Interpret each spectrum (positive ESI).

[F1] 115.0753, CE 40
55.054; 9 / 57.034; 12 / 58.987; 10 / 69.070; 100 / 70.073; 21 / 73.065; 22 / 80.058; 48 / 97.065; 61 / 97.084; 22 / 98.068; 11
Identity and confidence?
C6H11O2+; most likely C6H10O2 as [M+H]+. No structure assigned. Likely class: Lactones. Estimated probability 1.00. RT 23.4 min.
Structure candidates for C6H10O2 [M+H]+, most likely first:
- 26% Caprolactone, O=C1CCCCCO1
- 4% Hexane-2,5-dione, CC(=O)CCC(C)=O
- 4% Gamma-Caprolactone, CCC1CCC(=O)O1
- 4% 3,4-hexanedione, CCC(=O)C(=O)CC
- 62% none of these
Assigned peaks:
- 97.065 = C6H9O+ loss of H2O
- 73.065 = C4H9O+ loss of C2H2O
- 69.070 = C5H9+ loss of CH2O2
- 57.034 = C3H5O+ loss of C3H6O
- 55.054 = C4H7+ loss of C2H4O2

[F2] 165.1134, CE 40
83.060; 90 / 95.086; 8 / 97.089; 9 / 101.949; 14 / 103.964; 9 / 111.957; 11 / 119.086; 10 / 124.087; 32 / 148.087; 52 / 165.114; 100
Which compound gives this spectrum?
The ion is C8H13N4+. Estimated probability 1.00. RT 23.3 min.
Assigned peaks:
- 165.114 = C8H13N4+ (precursor)
- 148.087 = C8H10N3+ loss of NH3
- 124.087 = C6H10N3+ loss of C2H3N
- 83.060 = C4H7N2+ loss of C4H6N2

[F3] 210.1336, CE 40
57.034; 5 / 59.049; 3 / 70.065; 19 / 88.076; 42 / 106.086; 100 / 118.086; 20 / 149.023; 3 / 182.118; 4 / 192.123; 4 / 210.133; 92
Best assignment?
The ion is C8H20NO5+. Estimated probability 1.00. RT 23.4 min.
Assigned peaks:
- 210.133 = C8H20NO5+ (precursor)
- 118.086 = C5H12NO2+ loss of C3H8O3
- 106.086 = C4H12NO2+
- 88.076 = C4H10NO+
- 70.065 = C4H8N+
- 57.034 = C3H5O+

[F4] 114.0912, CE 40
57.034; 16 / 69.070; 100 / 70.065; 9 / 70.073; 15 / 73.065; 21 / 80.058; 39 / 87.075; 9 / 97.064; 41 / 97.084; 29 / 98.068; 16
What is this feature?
The ion is C6H12NO+. Estimated probability 1.00. RT 23.3 min.
Assigned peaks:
- 97.064 = C6H9O+ loss of NH3
- 73.065 = C4H9O+ loss of C2H3N
- 70.065 = C4H8N+ loss of C2H4O
- 69.070 = C5H9+ loss of CH3NO
- 57.034 = C3H5O+ loss of C3H7N

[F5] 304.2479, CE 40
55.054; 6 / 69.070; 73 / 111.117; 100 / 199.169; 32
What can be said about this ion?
[M+NH4]+ of C16H30O4: 2,2,4-Trimethyl-1,3-pentadienol diisobutyrate, CC(C)C(=O)OCC(C)(C)C(OC(=O)C(C)C)C(C)C, or an isomer much like it. Likely class: Carboxylic acids and derivatives. Estimated probability 0.90. RT 23.4 min.
Structure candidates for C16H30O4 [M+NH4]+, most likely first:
- 45% 2,2,4-Trimethyl-1,3-pentadienol diisobutyrate, CC(C)C(=O)OCC(C)(C)C(OC(=O)C(C)C)C(C)C
- 55% none of these
Assigned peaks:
- 199.169 = C12H23O2+
- 111.117 = C8H15+
- 69.070 = C5H9+
- 55.054 = C4H7+

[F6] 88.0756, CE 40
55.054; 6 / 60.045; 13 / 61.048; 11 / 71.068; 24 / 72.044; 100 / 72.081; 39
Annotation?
The ion is C4H10NO+. May be an in-source fragment. Estimated probability 1.00. RT 23.4 min.
Assigned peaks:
- 72.044 = C3H6NO+ loss of CH4
- 60.045 = C2H6NO+ loss of C2H4

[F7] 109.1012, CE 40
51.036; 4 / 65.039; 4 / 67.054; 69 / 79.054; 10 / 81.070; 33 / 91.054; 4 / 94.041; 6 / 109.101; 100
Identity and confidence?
The ion is C8H13+. Estimated probability 1.00. RT 23.3 min.
Assigned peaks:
- 109.101 = C8H13+ (precursor)
- 81.070 = C6H9+ loss of C2H4
- 79.054 = C6H7+ loss of C2H6
- 67.054 = C5H7+ loss of C3H6
- 65.039 = C5H5+ loss of C3H8

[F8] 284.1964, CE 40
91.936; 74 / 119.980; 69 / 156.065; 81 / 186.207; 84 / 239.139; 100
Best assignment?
Unknown. RT 23.3 min.

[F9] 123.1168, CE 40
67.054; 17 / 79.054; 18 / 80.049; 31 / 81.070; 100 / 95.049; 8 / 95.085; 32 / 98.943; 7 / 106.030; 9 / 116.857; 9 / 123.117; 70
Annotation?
The ion is C9H15+. Estimated probability 1.00. RT 23.4 min.
Assigned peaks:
- 123.117 = C9H15+ (precursor)
- 95.085 = C7H11+ loss of C2H4
- 81.070 = C6H9+ loss of C3H6
- 79.054 = C6H7+ loss of C3H8
- 67.054 = C5H7+ loss of C4H8

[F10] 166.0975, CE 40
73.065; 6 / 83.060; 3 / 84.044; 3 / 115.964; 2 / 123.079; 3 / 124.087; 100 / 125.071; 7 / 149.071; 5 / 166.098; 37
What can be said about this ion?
The ion is C8H12N3O+. Estimated probability 0.99. RT 23.4 min.
Assigned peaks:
- 166.098 = C8H12N3O+ (precursor)
- 149.071 = C8H9N2O+ loss of NH3
- 125.071 = C6H9N2O+ loss of C2H3N
- 124.087 = C6H10N3+ loss of C2H2O
- 73.065 = C4H9O+ loss of C4H3N3

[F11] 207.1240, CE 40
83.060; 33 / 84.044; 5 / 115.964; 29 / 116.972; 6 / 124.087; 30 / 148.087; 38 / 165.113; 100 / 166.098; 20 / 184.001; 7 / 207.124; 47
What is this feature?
The ion is C10H15N4O+. Estimated probability 0.95. RT 23.4 min.
Assigned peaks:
- 207.124 = C10H15N4O+ (precursor)
- 166.098 = C8H12N3O+ loss of C2H3N
- 165.113 = C8H13N4+ loss of C2H2O
- 148.087 = C8H10N3+ loss of C2H5NO
- 124.087 = C6H10N3+ loss of C4H5NO
- 84.044 = C4H6NO+
- 83.060 = C4H7N2+

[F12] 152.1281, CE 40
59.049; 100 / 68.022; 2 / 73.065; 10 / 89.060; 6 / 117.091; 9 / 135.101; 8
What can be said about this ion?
C6H18NO3+; most likely C6H14O3 as [M+NH4]+. No structure assigned. Likely class: Organooxygen compounds. Estimated probability 0.98. RT 23.4 min.
Assigned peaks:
- 135.101 = C6H15O3+ loss of NH3
- 117.091 = C6H13O2+ loss of H2O + NH3
- 89.060 = C4H9O2+ loss of C2H9NO
- 73.065 = C4H9O+ loss of C2H9NO2
- 59.049 = C3H7O+ loss of C3H11NO2

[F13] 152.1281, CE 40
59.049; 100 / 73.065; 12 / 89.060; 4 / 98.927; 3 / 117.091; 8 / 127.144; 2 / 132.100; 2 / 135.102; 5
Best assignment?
C6H18NO3+; most likely C6H14O3 as [M+NH4]+. No structure assigned. Estimated probability 0.98. RT 23.3 min.
Assigned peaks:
- 135.102 = C6H15O3+ loss of NH3
- 117.091 = C6H13O2+ loss of H2O + NH3
- 89.060 = C4H9O2+ loss of C2H9NO
- 73.065 = C4H9O+ loss of C2H9NO2
- 59.049 = C3H7O+ loss of C3H11NO2

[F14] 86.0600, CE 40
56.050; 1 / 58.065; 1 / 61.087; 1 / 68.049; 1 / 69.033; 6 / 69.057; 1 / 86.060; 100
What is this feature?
The ion is C4H8NO+. May be an in-source fragment. Estimated probability 1.00. RT 23.3 min.
Assigned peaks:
- 86.060 = C4H8NO+ (precursor)
- 69.033 = C4H5O+ loss of NH3
- 68.049 = C4H6N+ loss of H2O
- 58.065 = C3H8N+ loss of CO
- 56.050 = C3H6N+ loss of CH2O

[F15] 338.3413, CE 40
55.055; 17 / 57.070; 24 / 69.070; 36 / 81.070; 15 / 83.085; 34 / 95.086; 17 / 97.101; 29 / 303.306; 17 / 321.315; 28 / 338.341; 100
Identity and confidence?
FA 22:1 amide, C22H43NO, [M+H]+ (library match). The chain is known only by its carbons and double bonds. RT 23.3 min.
Assigned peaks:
- 338.341 = C22H44NO+ (precursor)
- 321.315 = C22H41O+ loss of NH3
- 97.101 = C7H13+
- 95.086 = C7H11+
- 83.085 = C6H11+
- 81.070 = C6H9+
- 69.070 = C5H9+
- 57.070 = C4H9+
- 55.055 = C4H7+

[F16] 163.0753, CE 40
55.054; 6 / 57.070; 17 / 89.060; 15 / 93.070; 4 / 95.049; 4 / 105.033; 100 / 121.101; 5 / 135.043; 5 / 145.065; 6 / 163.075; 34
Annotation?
The ion is C10H11O2+. Estimated probability 1.00. RT 23.3 min.
Structure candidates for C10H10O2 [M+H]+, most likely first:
- 29% Benzoylacetone, CC(=O)CC(=O)c1ccccc1
- 10% Allyl benzoate, C=CCOC(=O)c1ccccc1
- 61% none of these
Assigned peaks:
- 163.075 = C10H11O2+ (precursor)
- 145.065 = C10H9O+ loss of H2O
- 135.043 = C8H7O2+ loss of C2H4
- 105.033 = C7H5O+ loss of C3H6O
- 93.070 = C7H9+ loss of C3H2O2
- 55.054 = C4H7+

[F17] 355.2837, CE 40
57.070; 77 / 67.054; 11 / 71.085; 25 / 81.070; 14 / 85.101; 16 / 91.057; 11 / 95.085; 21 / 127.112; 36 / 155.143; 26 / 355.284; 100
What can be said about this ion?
The ion is C21H39O4+. May be an in-source fragment. Estimated probability 0.98. RT 23.3 min.
Assigned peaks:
- 355.284 = C21H39O4+ (precursor)
- 155.143 = C10H19O+
- 127.112 = C8H15O+
- 95.085 = C7H11+
- 85.101 = C6H13+
- 81.070 = C6H9+
- 71.085 = C5H11+
- 67.054 = C5H7+
- 57.070 = C4H9+

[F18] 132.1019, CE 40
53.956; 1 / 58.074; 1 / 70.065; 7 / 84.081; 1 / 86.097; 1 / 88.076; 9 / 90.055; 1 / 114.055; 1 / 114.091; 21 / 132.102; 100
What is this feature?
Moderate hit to 4-(2-Hydroxyethyl)morpholine, OCCN1CCOCC1; C6H13NO2 as [M+H]+. The formula is firmer than the structure. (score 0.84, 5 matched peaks). RT 23.4 min.
Assigned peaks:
- 132.102 = C6H14NO2+ (precursor)
- 114.091 = C6H12NO+ loss of H2O
- 88.076 = C4H10NO+ loss of C2H4O
- 86.097 = C5H12N+ loss of CH2O2
- 84.081 = C5H10N+ loss of CH4O2
- 70.065 = C4H8N+ loss of C2H6O2

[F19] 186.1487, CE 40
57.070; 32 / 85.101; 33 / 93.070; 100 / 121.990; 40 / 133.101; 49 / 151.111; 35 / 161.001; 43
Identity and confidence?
The ion is C10H20NO2+. Estimated probability 0.99. RT 23.4 min.
Assigned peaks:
- 151.111 = C10H15O+ loss of H2O + NH3
- 133.101 = C10H13+ loss of 2 H2O + NH3
- 93.070 = C7H9+ loss of C3H11NO2
- 85.101 = C6H13+
- 57.070 = C4H9+

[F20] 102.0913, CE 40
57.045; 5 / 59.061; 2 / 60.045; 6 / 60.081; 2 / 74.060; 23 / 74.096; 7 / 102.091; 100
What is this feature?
The ion is C5H12NO+. Likely class: Carboxylic acids and derivatives. Estimated probability 1.00. RT 23.4 min.
Assigned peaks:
- 102.091 = C5H12NO+ (precursor)
- 74.096 = C4H12N+ loss of CO
- 74.060 = C3H8NO+ loss of C2H4
- 60.081 = C3H10N+ loss of C2H2O
- 60.045 = C2H6NO+ loss of C3H6

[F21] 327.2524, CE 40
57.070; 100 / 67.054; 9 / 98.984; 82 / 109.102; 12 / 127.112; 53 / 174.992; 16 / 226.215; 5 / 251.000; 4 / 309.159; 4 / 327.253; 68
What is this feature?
The ion is C19H35O4+. May be an in-source fragment. Estimated probability 0.98. RT 23.3 min.
Assigned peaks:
- 327.253 = C19H35O4+ (precursor)
- 127.112 = C8H15O+
- 109.102 = C8H13+
- 67.054 = C5H7+
- 57.070 = C4H9+

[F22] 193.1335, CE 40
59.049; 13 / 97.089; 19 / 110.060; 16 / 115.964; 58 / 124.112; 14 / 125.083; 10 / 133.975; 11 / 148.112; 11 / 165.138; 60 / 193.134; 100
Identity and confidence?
The ion is C11H17N2O+. Estimated probability 0.94. RT 23.3 min.
Assigned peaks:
- 193.134 = C11H17N2O+ (precursor)
- 165.138 = C10H17N2+ loss of CO
- 148.112 = C10H14N+ loss of CH3NO
- 124.112 = C8H14N+ loss of C3H3NO
- 110.060 = C6H8NO+ loss of C5H9N
- 59.049 = C3H7O+

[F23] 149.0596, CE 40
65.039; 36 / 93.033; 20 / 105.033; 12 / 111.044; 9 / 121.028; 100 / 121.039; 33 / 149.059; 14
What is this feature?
The ion is C9H9O2+. Estimated probability 1.00. RT 23.3 min.
Structure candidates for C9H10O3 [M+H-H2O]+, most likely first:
- 20% Ethyl salicylate, CCOC(=O)c1ccccc1O
- 3% 2-Ethoxybenzoic acid, CCOc1ccccc1C(=O)O
- 77% none of these
Assigned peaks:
- 149.059 = C9H9O2+ (precursor)
- 121.028 = C7H5O2+ loss of C2H4
- 111.044 = C6H7O2+ loss of C3H2
- 105.033 = C7H5O+ loss of C2H4O
- 93.033 = C6H5O+ loss of C3H4O
- 65.039 = C5H5+ loss of C4H4O2

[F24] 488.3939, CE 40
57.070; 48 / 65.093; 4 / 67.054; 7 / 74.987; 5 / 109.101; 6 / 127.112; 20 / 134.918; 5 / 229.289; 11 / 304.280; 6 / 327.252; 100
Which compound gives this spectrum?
The ion is C27H54NO6+. Estimated probability 1.00. RT 23.3 min.
Assigned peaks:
- 327.252 = C19H35O4+
- 127.112 = C8H15O+
- 109.101 = C8H13+
- 67.054 = C5H7+
- 57.070 = C4H9+

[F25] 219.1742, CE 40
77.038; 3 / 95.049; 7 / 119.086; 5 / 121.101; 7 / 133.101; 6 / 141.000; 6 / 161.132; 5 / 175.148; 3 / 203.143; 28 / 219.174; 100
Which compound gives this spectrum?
The ion is C15H23O+. Estimated probability 1.00. RT 23.4 min.
Assigned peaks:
- 219.174 = C15H23O+ (precursor)
- 203.143 = C14H19O+ loss of CH4
- 175.148 = C13H19+ loss of C2H4O
- 161.132 = C12H17+ loss of C3H6O
- 133.101 = C10H13+ loss of C5H10O
- 121.101 = C9H13+ loss of C6H10O
- 119.086 = C9H11+
- 95.049 = C6H7O+
- 77.038 = C6H5+

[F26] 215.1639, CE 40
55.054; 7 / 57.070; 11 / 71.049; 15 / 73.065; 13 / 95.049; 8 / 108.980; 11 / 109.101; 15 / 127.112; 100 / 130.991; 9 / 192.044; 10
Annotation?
The ion is C12H23O3+. Estimated probability 0.96. RT 23.3 min.
Assigned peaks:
- 127.112 = C8H15O+ loss of C4H8O2
- 109.101 = C8H13+
- 95.049 = C6H7O+
- 73.065 = C4H9O+
- 71.049 = C4H7O+
- 57.070 = C4H9+
- 55.054 = C4H7+

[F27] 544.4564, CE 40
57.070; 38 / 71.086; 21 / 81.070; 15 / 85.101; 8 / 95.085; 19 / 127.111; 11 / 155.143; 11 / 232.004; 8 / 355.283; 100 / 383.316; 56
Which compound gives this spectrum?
C31H62NO6+; most likely C31H58O6 as [M+NH4]+. No structure assigned. Likely class: Glycerolipids. Estimated probability 0.98. RT 23.4 min.
Assigned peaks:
- 383.316 = C23H43O4+
- 355.283 = C21H39O4+
- 155.143 = C10H19O+
- 127.111 = C8H15O+
- 95.085 = C7H11+
- 85.101 = C6H13+
- 81.070 = C6H9+
- 71.086 = C5H11+
- 57.070 = C4H9+

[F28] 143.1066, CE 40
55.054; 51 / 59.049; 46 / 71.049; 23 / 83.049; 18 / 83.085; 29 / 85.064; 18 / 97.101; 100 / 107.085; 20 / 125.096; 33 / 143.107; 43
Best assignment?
C8H15O2+; most likely C8H14O2 as [M+H]+. No structure assigned. Estimated probability 0.71. RT 23.3 min.
Assigned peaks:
- 143.107 = C8H15O2+ (precursor)
- 125.096 = C8H13O+ loss of H2O
- 107.085 = C8H11+ loss of 2 H2O
- 97.101 = C7H13+ loss of CH2O2
- 85.064 = C5H9O+ loss of C3H6O
- 83.085 = C6H11+ loss of C2H4O2
- 83.049 = C5H7O+ loss of C3H8O
- 71.049 = C4H7O+ loss of C4H8O
- 59.049 = C3H7O+ loss of C5H8O
- 55.054 = C4H7+ loss of C4H8O2

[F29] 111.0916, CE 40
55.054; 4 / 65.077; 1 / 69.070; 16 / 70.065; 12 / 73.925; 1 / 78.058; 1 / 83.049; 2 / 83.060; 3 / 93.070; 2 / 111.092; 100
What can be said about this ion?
The ion is C6H11N2+. Estimated probability 1.00. RT 23.4 min.
Assigned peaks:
- 111.092 = C6H11N2+ (precursor)
- 83.060 = C4H7N2+ loss of C2H4
- 70.065 = C4H8N+ loss of C2H3N
- 69.070 = C5H9+ loss of CH2N2
- 55.054 = C4H7+ loss of C2H4N2

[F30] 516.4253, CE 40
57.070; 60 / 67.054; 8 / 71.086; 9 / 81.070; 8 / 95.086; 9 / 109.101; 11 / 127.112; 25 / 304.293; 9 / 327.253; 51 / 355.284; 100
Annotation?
C29H58NO6+; most likely C29H54O6 as [M+NH4]+. No structure assigned. Estimated probability 0.98. RT 23.4 min.
Assigned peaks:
- 355.284 = C21H39O4+
- 327.253 = C19H35O4+
- 127.112 = C8H15O+
- 109.101 = C8H13+
- 95.086 = C7H11+
- 81.070 = C6H9+
- 71.086 = C5H11+
- 67.054 = C5H7+
- 57.070 = C4H9+

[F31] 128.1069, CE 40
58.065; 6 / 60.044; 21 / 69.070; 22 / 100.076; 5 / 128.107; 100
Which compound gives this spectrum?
The ion is C7H14NO+. Estimated probability 1.00. RT 23.3 min.
Structure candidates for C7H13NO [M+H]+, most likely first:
- 17% N-cyclopentylacetamide, CC(=O)NC1CCCC1
- 4% 2,4,4-trimethyl-5,6-dihydro-1,3-oxazine, CC1=NC(C)(C)CCO1
- 79% none of these
Assigned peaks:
- 128.107 = C7H14NO+ (precursor)
- 100.076 = C5H10NO+ loss of C2H4
- 69.070 = C5H9+ loss of C2H5NO
- 60.044 = C2H6NO+ loss of C5H8
- 58.065 = C3H8N+ loss of C4H6O

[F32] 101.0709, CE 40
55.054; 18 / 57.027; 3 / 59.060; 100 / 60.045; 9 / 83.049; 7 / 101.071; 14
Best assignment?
C4H9N2O+; most likely C4H8N2O as [M+H]+. No structure assigned. Estimated probability 0.96. RT 23.4 min.
Assigned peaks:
- 101.071 = C4H9N2O+ (precursor)
- 60.045 = C2H6NO+ loss of C2H3N
- 59.060 = C2H7N2+ loss of C2H2O

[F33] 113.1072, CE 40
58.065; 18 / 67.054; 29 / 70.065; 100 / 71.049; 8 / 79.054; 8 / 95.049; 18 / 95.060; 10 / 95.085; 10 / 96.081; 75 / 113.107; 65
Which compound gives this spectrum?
C6H13N2+; most likely C6H12N2 as [M+H]+. No structure assigned. Estimated probability 0.92. RT 23.3 min.
Assigned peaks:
- 113.107 = C6H13N2+ (precursor)
- 96.081 = C6H10N+ loss of NH3
- 70.065 = C4H8N+ loss of C2H5N
- 67.054 = C5H7+ loss of CH6N2
- 58.065 = C3H8N+ loss of C3H5N

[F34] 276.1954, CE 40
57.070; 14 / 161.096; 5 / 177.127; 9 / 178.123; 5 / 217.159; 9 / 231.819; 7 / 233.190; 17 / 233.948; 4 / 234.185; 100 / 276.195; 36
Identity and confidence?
The ion is C17H26NO2+. Estimated probability 0.93. RT 23.3 min.
Assigned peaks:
- 276.195 = C17H26NO2+ (precursor)
- 234.185 = C15H24NO+ loss of C2H2O
- 233.190 = C16H25O+ loss of HNCO
- 217.159 = C15H21O+ loss of C2H5NO
- 178.123 = C11H16NO+ loss of C6H10O
- 177.127 = C12H17O+ loss of C5H9NO
- 161.096 = C11H13O+
- 57.070 = C4H9+

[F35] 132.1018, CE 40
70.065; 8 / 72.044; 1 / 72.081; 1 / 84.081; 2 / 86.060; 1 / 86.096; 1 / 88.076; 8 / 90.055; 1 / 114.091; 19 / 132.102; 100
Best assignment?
[M+H]+ of C6H13NO2. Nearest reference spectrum 4-(2-Hydroxyethyl)morpholine, C1COCCN1CCO; the fit is partial, so an isomer is as likely. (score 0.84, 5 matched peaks). RT 23.3 min.
Assigned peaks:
- 132.102 = C6H14NO2+ (precursor)
- 114.091 = C6H12NO+ loss of H2O
- 88.076 = C4H10NO+ loss of C2H4O
- 86.096 = C5H12N+ loss of CH2O2
- 84.081 = C5H10N+ loss of CH4O2
- 70.065 = C4H8N+ loss of C2H6O2

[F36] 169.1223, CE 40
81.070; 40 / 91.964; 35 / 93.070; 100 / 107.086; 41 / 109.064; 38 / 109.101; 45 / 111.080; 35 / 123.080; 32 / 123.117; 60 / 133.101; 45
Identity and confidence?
C10H17O2+; most likely C10H16O2 as [M+H]+. No structure assigned. Likely class: Lactones. Estimated probability 0.96. RT 23.3 min.
Assigned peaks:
- 133.101 = C10H13+ loss of 2 H2O
- 123.117 = C9H15+ loss of CH2O2
- 123.080 = C8H11O+ loss of C2H6O
- 111.080 = C7H11O+ loss of C3H6O
- 109.101 = C8H13+ loss of C2H4O2
- 109.064 = C7H9O+ loss of C3H8O
- 107.086 = C8H11+ loss of C2H6O2
- 93.070 = C7H9+ loss of C3H8O2
- 81.070 = C6H9+ loss of C4H8O2

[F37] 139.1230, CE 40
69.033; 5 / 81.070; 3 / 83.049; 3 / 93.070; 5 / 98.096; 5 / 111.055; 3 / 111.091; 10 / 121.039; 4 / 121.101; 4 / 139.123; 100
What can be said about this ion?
The ion is C8H15N2+. Estimated probability 0.99. RT 23.4 min.
Assigned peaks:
- 139.123 = C8H15N2+ (precursor)
- 111.091 = C6H11N2+ loss of C2H4
- 98.096 = C6H12N+ loss of C2H3N
- 93.070 = C7H9+ loss of CH6N2
- 81.070 = C6H9+ loss of C2H6N2

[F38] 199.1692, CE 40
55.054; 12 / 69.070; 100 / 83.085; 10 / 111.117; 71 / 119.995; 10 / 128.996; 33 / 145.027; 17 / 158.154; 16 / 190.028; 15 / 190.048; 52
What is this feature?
The ion is C12H23O2+. Estimated probability 1.00. RT 23.3 min.
Assigned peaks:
- 111.117 = C8H15+ loss of C4H8O2
- 83.085 = C6H11+
- 69.070 = C5H9+
- 55.054 = C4H7+

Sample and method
MS platform: Thermo Q Exactive HF-X Orbitrap
Study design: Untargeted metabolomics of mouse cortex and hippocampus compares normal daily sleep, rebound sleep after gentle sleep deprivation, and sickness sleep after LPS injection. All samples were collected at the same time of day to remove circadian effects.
Method: data-dependent MS/MS, positive mode
Run type: pooled QC
This injection: material: Brain; chromatography: HILIC; SeQuant ZIC- pHILIC (150 x 2.1mm,5um)
Title: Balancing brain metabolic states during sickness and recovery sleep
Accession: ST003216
